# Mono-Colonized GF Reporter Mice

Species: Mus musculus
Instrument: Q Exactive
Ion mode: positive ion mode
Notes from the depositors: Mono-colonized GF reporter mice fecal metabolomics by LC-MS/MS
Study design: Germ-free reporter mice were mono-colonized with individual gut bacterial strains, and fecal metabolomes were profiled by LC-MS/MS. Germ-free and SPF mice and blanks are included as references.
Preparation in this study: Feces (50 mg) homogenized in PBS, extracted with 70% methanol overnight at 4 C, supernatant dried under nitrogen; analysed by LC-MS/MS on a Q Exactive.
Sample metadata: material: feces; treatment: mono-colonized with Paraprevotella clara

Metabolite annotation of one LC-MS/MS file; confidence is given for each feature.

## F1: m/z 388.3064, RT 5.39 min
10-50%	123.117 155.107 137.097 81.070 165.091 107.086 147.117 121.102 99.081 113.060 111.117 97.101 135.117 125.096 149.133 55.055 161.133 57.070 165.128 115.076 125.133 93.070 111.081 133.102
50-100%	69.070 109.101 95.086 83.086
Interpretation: Ion formula C21H42NO5+; adduct and structure open. Confidence 0.99.
Fragment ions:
- m/z 55.055 C4H7+
- m/z 57.070 C4H9+
- m/z 69.070 C5H9+
- m/z 81.070 C6H9+
- m/z 83.086 C6H11+
- m/z 93.070 C7H9+
- m/z 95.086 C7H11+
- m/z 97.101 C7H13+
- m/z 99.081 C6H11O+
- m/z 107.086 C8H11+
- m/z 109.101 C8H13+
- m/z 111.081 C7H11O+
- m/z 111.117 C8H15+
- m/z 113.060 C6H9O2+
- m/z 115.076 C6H11O2+
- m/z 123.117 C9H15+
- m/z 125.096 C8H13O+
- m/z 125.133 C9H17+
- m/z 133.102 C10H13+
- m/z 135.117 C10H15+
- m/z 147.117 C11H15+
- m/z 149.133 C11H17+
- m/z 155.107 C9H15O2+
- m/z 161.133 C12H17+
- m/z 165.091 C10H13O2+
- m/z 165.128 C11H17O+

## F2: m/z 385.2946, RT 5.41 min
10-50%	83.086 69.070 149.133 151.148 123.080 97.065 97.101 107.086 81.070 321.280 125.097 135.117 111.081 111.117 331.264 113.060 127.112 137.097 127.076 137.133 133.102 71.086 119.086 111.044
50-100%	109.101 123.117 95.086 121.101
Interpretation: Likely formula C22H40O5 ([M+H]+, ion C22H41O5+). Confidence 0.86.
Fragment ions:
- m/z 69.070 C5H9+
- m/z 71.086 C5H11+
- m/z 81.070 C6H9+
- m/z 83.086 C6H11+
- m/z 95.086 C7H11+
- m/z 97.065 C6H9O+
- m/z 97.101 C7H13+
- m/z 107.086 C8H11+
- m/z 109.101 C8H13+
- m/z 111.044 C6H7O2+
- m/z 111.081 C7H11O+
- m/z 111.117 C8H15+
- m/z 113.060 C6H9O2+
- m/z 119.086 C9H11+
- m/z 123.117 C9H15+
- m/z 125.097 C8H13O+
- m/z 127.076 C7H11O2+
- m/z 127.112 C8H15O+
- m/z 133.102 C10H13+
- m/z 135.117 C10H15+
- m/z 137.133 C10H17+
- m/z 149.133 C11H17+
- m/z 151.148 C11H19+
- m/z 321.280 C21H37O2+
- m/z 331.264 C22H35O2+

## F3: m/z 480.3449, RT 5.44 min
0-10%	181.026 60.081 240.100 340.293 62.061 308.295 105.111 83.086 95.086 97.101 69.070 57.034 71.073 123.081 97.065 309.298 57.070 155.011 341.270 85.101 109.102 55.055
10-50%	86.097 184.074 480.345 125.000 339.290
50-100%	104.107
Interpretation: Ion formula C24H51NO6P+; adduct and structure open. Class: Glycerophospholipids. Confidence 1.00.
Fragment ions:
- m/z 60.081 C3H10N+
- m/z 62.061 C2H8NO+
- m/z 86.097 C5H12N+
- m/z 104.107 C5H14NO+
- m/z 125.000 C2H6O4P+
- m/z 181.026 C5H10O5P+
- m/z 184.074 C5H15NO4P+
- m/z 240.100 C8H19NO5P+
- m/z 308.295 C20H38NO+
- m/z 339.290 C21H39O3+
- m/z 480.345 precursor

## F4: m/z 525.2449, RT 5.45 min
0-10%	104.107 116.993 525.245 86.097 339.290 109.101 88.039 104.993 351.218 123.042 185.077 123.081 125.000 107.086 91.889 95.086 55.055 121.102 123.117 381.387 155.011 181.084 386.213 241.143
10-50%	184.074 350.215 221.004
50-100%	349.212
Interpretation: Unknown.

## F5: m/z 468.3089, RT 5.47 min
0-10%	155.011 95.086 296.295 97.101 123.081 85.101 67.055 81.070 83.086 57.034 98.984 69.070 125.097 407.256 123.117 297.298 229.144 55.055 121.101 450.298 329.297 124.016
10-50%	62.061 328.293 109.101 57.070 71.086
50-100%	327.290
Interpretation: Fragments are those of a lysophosphatidylethanolamine. Mass fits LPE 17:0, C22H46NO7P, as [M+H]+. The spectrum gives chain length, not branching or attachment site.
Fragment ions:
- m/z 57.070 C4H9+
- m/z 62.061 C2H8NO+
- m/z 67.055 C5H7+
- m/z 71.086 C5H11+
- m/z 81.070 C6H9+
- m/z 83.086 C6H11+
- m/z 85.101 C6H13+
- m/z 95.086 C7H11+
- m/z 97.101 C7H13+
- m/z 109.101 C8H13+
- m/z 155.011 C3H8O5P+
- m/z 296.295 C19H38NO+
- m/z 327.290 C20H39O3+

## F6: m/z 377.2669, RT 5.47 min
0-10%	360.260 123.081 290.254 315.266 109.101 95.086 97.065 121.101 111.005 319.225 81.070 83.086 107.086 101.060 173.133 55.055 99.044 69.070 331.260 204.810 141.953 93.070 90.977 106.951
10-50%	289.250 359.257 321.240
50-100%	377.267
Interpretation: Likely formula C21H38O4 ([M+Na]+, ion C21H38NaO4+). Confidence 0.97.
Fragment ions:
- m/z 55.055 C4H7+
- m/z 69.070 C5H9+
- m/z 81.070 C6H9+
- m/z 83.086 C6H11+
- m/z 93.070 C7H9+
- m/z 95.086 C7H11+
- m/z 97.065 C6H9O+
- m/z 99.044 C5H7O2+
- m/z 101.060 C5H9O2+
- m/z 107.086 C8H11+
- m/z 109.101 C8H13+
- m/z 111.005 C3H4NaO3+
- m/z 173.133 C13H17+
- m/z 289.250 C18H34NaO+
- m/z 315.266 C20H36NaO+
- m/z 319.225 C18H32NaO3+
- m/z 321.240 C18H34NaO3+
- m/z 359.257 C21H36NaO3+
- m/z 377.267 precursor

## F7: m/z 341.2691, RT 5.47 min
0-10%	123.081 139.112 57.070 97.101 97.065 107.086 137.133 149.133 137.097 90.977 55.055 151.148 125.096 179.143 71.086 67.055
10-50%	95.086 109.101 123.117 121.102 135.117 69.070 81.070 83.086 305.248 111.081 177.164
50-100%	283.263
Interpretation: Likely formula C20H36O4 ([M+H]+, ion C20H37O4+). Confidence 0.82.
Fragment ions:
- m/z 55.055 C4H7+
- m/z 57.070 C4H9+
- m/z 67.055 C5H7+
- m/z 69.070 C5H9+
- m/z 71.086 C5H11+
- m/z 81.070 C6H9+
- m/z 83.086 C6H11+
- m/z 95.086 C7H11+
- m/z 97.065 C6H9O+
- m/z 97.101 C7H13+
- m/z 107.086 C8H11+
- m/z 109.101 C8H13+
- m/z 111.081 C7H11O+
- m/z 123.117 C9H15+
- m/z 125.096 C8H13O+
- m/z 135.117 C10H15+
- m/z 137.133 C10H17+
- m/z 139.112 C9H15O+
- m/z 149.133 C11H17+
- m/z 151.148 C11H19+
- m/z 177.164 C13H21+
- m/z 179.143 C12H19O+
- m/z 283.263 C18H35O2+
- m/z 305.248 C20H33O2+

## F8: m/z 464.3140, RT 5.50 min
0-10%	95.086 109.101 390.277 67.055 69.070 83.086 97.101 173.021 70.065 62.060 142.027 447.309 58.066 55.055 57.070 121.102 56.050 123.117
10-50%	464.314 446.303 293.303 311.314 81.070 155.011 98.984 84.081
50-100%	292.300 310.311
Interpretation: Likely formula C23H46NO6P ([M+H]+, ion C23H47NO6P+). Confidence 0.97.
Candidates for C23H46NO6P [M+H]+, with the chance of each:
- CCCCCC=CCC=CCCCCCCCCNCCOP(=O)(O)OCC(O)CO (in silico): 13%
- none of these: 87%
Fragment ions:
- m/z 55.055 C4H7+
- m/z 58.066 C3H8N+
- m/z 62.060 C2H8NO+
- m/z 67.055 C5H7+
- m/z 69.070 C5H9+
- m/z 70.065 C4H8N+
- m/z 81.070 C6H9+
- m/z 83.086 C6H11+
- m/z 84.081 C5H10N+
- m/z 95.086 C7H11+
- m/z 97.101 C7H13+
- m/z 98.984 H4O4P+
- m/z 109.101 C8H13+
- m/z 142.027 C2H9NO4P+
- m/z 155.011 C3H8O5P+
- m/z 173.021 C3H10O6P+
- m/z 292.300 C20H38N+
- m/z 310.311 C20H40NO+
- m/z 390.277 C20H41NO4P+
- m/z 446.303 C23H45NO5P+
- m/z 464.314 precursor

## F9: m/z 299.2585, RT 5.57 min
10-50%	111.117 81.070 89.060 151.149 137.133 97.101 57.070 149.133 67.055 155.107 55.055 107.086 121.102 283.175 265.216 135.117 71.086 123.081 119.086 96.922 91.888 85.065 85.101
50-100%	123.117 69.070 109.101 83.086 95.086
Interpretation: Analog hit: FA 16:1 | [M+H]+ | delta +44.0262 | +C2H4O. Likely C18H34O3, observed as [M+H]+. The formula is firmer than the structure.
Fragment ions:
- m/z 55.055 C4H7+
- m/z 57.070 C4H9+
- m/z 67.055 C5H7+
- m/z 69.070 C5H9+
- m/z 71.086 C5H11+
- m/z 81.070 C6H9+
- m/z 83.086 C6H11+
- m/z 85.065 C5H9O+
- m/z 85.101 C6H13+
- m/z 95.086 C7H11+
- m/z 97.101 C7H13+
- m/z 107.086 C8H11+
- m/z 109.101 C8H13+
- m/z 111.117 C8H15+
- m/z 123.117 C9H15+
- m/z 135.117 C10H15+
- m/z 137.133 C10H17+
- m/z 149.133 C11H17+
- m/z 151.149 C11H19+
- m/z 155.107 C9H15O2+

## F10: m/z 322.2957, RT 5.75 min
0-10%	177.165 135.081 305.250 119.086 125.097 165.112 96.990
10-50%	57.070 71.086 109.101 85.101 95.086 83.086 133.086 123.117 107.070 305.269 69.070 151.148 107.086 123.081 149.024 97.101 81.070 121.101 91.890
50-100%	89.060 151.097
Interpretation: Likely formula C17H36O4 ([M+NH4]+, ion C17H40NO4+). Confidence 0.95.
Candidates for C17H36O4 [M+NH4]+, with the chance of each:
- 2-[2-(2-undecoxyethoxy)ethoxy]ethanol, CCCCCCCCCCCOCCOCCOCCO: 44%
- 2-[2-[2-(8-methyldecoxy)ethoxy]ethoxy]ethanol, CCC(C)CCCCCCCOCCOCCOCCO: 4%
- none of these: 52%
Fragment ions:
- m/z 57.070 C4H9+
- m/z 69.070 C5H9+
- m/z 71.086 C5H11+
- m/z 81.070 C6H9+
- m/z 83.086 C6H11+
- m/z 85.101 C6H13+
- m/z 95.086 C7H11+
- m/z 97.101 C7H13+
- m/z 107.070 C4H11O3+
- m/z 107.086 C8H11+
- m/z 109.101 C8H13+
- m/z 119.086 C9H11+
- m/z 123.117 C9H15+
- m/z 125.097 C8H13O+
- m/z 151.097 C6H15O4+
- m/z 151.148 C11H19+
- m/z 165.112 C7H17O4+
- m/z 177.165 C13H21+
- m/z 305.269 C17H37O4+

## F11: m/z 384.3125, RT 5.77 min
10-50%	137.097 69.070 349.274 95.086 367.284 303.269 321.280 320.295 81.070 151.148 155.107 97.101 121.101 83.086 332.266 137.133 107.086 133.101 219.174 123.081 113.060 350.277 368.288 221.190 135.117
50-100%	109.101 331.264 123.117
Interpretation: Ion formula C22H42NO4+; adduct and structure open. Confidence 1.00.
Fragment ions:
- m/z 69.070 C5H9+
- m/z 81.070 C6H9+
- m/z 83.086 C6H11+
- m/z 95.086 C7H11+
- m/z 97.101 C7H13+
- m/z 107.086 C8H11+
- m/z 109.101 C8H13+
- m/z 113.060 C6H9O2+
- m/z 123.117 C9H15+
- m/z 133.101 C10H13+
- m/z 135.117 C10H15+
- m/z 137.133 C10H17+
- m/z 151.148 C11H19+
- m/z 155.107 C9H15O2+
- m/z 221.190 C15H25O+
- m/z 303.269 C21H35O+
- m/z 320.295 C21H38NO+
- m/z 321.280 C21H37O2+
- m/z 331.264 C22H35O2+
- m/z 349.274 C22H37O3+
- m/z 367.284 C22H39O4+

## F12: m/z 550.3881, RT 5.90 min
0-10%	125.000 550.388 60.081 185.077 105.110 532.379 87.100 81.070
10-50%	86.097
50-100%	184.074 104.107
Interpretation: LPC 20:1, C28H56NO7P, [M+H]+; lysophosphatidylcholine by its class-specific fragments. Double-bond position and branching are not determined.
Fragment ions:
- m/z 60.081 C3H10N+
- m/z 86.097 C5H12N+
- m/z 104.107 C5H14NO+
- m/z 125.000 C2H6O4P+
- m/z 184.074 C5H15NO4P+
- m/z 550.388 precursor

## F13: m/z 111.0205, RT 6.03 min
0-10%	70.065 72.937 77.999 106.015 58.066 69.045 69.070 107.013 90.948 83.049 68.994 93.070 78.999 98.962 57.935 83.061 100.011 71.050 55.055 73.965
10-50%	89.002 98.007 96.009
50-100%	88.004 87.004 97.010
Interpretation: Unassigned.

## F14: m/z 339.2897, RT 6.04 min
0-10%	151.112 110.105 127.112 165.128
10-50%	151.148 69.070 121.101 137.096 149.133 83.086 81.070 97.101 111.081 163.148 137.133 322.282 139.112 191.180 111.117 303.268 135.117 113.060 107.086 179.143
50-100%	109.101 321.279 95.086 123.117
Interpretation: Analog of FA 18:2; mass difference +58.0419, +C3H6O. Ion C21H39O3+, neutral C21H38O3. The scaffold is a hypothesis.
Fragment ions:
- m/z 69.070 C5H9+
- m/z 81.070 C6H9+
- m/z 83.086 C6H11+
- m/z 95.086 C7H11+
- m/z 97.101 C7H13+
- m/z 107.086 C8H11+
- m/z 109.101 C8H13+
- m/z 111.081 C7H11O+
- m/z 111.117 C8H15+
- m/z 123.117 C9H15+
- m/z 127.112 C8H15O+
- m/z 135.117 C10H15+
- m/z 137.133 C10H17+
- m/z 139.112 C9H15O+
- m/z 149.133 C11H17+
- m/z 151.112 C10H15O+
- m/z 151.148 C11H19+
- m/z 163.148 C12H19+
- m/z 165.128 C11H17O+
- m/z 179.143 C12H19O+
- m/z 303.268 C21H35O+
- m/z 321.279 C21H37O2+

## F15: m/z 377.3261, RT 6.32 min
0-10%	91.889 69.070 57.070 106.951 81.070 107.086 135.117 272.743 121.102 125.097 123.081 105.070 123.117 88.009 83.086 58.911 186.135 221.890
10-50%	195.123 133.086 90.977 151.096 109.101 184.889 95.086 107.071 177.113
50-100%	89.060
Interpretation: Likely formula C21H44O5 ([M+H]+, ion C21H45O5+). Class: Organooxygen compounds. Confidence 0.93.
Candidates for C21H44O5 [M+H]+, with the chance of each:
- 2-[2-[2-(2-tridecoxyethoxy)ethoxy]ethoxy]ethanol, CCCCCCCCCCCCCOCCOCCOCCOCCO: 46%
- 2-[2-[2-[2-(11-methyldodecoxy)ethoxy]ethoxy]ethoxy]ethanol, CC(C)CCCCCCCCCCOCCOCCOCCOCCO: 3%
- none of these: 51%
Fragment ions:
- m/z 57.070 C4H9+
- m/z 69.070 C5H9+
- m/z 81.070 C6H9+
- m/z 83.086 C6H11+
- m/z 95.086 C7H11+
- m/z 105.070 C8H9+
- m/z 107.071 C4H11O3+
- m/z 107.086 C8H11+
- m/z 109.101 C8H13+
- m/z 123.117 C9H15+
- m/z 125.097 C8H13O+
- m/z 135.117 C10H15+
- m/z 151.096 C6H15O4+
- m/z 195.123 C8H19O5+

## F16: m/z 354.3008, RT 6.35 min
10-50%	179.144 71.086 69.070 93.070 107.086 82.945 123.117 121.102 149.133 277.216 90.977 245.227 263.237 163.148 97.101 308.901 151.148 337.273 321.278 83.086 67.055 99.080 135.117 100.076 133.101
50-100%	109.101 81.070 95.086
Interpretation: Ion formula C21H40NO3+; adduct and structure open. Confidence 1.00.
Fragment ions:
- m/z 67.055 C5H7+
- m/z 69.070 C5H9+
- m/z 71.086 C5H11+
- m/z 81.070 C6H9+
- m/z 83.086 C6H11+
- m/z 93.070 C7H9+
- m/z 95.086 C7H11+
- m/z 97.101 C7H13+
- m/z 99.080 C6H11O+
- m/z 107.086 C8H11+
- m/z 109.101 C8H13+
- m/z 123.117 C9H15+
- m/z 133.101 C10H13+
- m/z 135.117 C10H15+
- m/z 149.133 C11H17+
- m/z 151.148 C11H19+
- m/z 163.148 C12H19+
- m/z 179.144 C12H19O+
- m/z 245.227 C18H29+
- m/z 263.237 C18H31O+
- m/z 277.216 C18H29O2+
- m/z 337.273 C21H37O3+

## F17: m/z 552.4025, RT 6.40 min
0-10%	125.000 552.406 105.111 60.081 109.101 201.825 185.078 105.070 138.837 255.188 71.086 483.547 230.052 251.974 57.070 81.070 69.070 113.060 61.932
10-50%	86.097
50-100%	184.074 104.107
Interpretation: [M+H]+ of LPC 20:0, C28H58NO7P (rule-based lipid annotation).
Fragment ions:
- m/z 60.081 C3H10N+
- m/z 86.097 C5H12N+
- m/z 104.107 C5H14NO+
- m/z 125.000 C2H6O4P+
- m/z 184.074 C5H15NO4P+
- m/z 552.406 precursor

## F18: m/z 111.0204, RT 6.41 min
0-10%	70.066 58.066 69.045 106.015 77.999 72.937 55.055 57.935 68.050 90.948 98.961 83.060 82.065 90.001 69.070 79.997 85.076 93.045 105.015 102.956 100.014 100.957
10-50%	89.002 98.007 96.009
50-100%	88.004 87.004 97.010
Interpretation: Unassigned.

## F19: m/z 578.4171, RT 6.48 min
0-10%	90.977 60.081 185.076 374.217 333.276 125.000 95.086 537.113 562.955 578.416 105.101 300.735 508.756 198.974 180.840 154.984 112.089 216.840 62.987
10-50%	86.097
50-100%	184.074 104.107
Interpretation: lysophosphatidylcholine; LPC 22:1; C30H60NO7P; [M+H]+. Double-bond position and branching are not determined.
Fragment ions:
- m/z 60.081 C3H10N+
- m/z 86.097 C5H12N+
- m/z 95.086 C7H11+
- m/z 104.107 C5H14NO+
- m/z 125.000 C2H6O4P+
- m/z 184.074 C5H15NO4P+
- m/z 578.416 precursor

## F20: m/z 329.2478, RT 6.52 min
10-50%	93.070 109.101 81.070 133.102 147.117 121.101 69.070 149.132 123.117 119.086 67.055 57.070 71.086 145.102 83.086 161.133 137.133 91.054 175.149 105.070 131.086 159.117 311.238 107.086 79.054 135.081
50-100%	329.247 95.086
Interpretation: Ion formula C22H33O2+; adduct and structure open. Confidence 1.00.
Fragment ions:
- m/z 57.070 C4H9+
- m/z 67.055 C5H7+
- m/z 69.070 C5H9+
- m/z 71.086 C5H11+
- m/z 79.054 C6H7+
- m/z 81.070 C6H9+
- m/z 83.086 C6H11+
- m/z 91.054 C7H7+
- m/z 93.070 C7H9+
- m/z 95.086 C7H11+
- m/z 105.070 C8H9+
- m/z 107.086 C8H11+
- m/z 109.101 C8H13+
- m/z 119.086 C9H11+
- m/z 123.117 C9H15+
- m/z 131.086 C10H11+
- m/z 133.102 C10H13+
- m/z 135.081 C9H11O+
- m/z 137.133 C10H17+
- m/z 145.102 C11H13+
- m/z 147.117 C11H15+
- m/z 149.132 C11H17+
- m/z 159.117 C12H15+
- m/z 161.133 C12H17+
- m/z 175.149 C13H19+
- m/z 311.238 C22H31O+
- m/z 329.247 precursor

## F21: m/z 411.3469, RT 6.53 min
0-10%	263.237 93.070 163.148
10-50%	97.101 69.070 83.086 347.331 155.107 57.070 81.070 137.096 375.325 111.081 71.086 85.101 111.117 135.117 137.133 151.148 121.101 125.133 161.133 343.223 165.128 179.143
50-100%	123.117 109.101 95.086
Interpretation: Likely formula C25H46O4 ([M+H]+, ion C25H47O4+). Confidence 0.76.
Fragment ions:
- m/z 57.070 C4H9+
- m/z 69.070 C5H9+
- m/z 71.086 C5H11+
- m/z 81.070 C6H9+
- m/z 83.086 C6H11+
- m/z 85.101 C6H13+
- m/z 93.070 C7H9+
- m/z 95.086 C7H11+
- m/z 97.101 C7H13+
- m/z 109.101 C8H13+
- m/z 111.081 C7H11O+
- m/z 111.117 C8H15+
- m/z 123.117 C9H15+
- m/z 125.133 C9H17+
- m/z 135.117 C10H15+
- m/z 137.133 C10H17+
- m/z 151.148 C11H19+
- m/z 155.107 C9H15O2+
- m/z 161.133 C12H17+
- m/z 163.148 C12H19+
- m/z 165.128 C11H17O+
- m/z 179.143 C12H19O+
- m/z 263.237 C18H31O+
- m/z 347.331 C24H43O+

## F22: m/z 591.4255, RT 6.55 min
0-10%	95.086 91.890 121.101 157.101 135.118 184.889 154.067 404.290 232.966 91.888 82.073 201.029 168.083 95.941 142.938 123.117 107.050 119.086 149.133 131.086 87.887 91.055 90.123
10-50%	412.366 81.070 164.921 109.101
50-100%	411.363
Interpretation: Ion formula C35H59O7+; adduct and structure open. Confidence 0.93.
Fragment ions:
- m/z 81.070 C6H9+
- m/z 95.086 C7H11+
- m/z 109.101 C8H13+
- m/z 135.118 C10H15+
- m/z 157.101 C12H13+
- m/z 411.363 C29H47O+
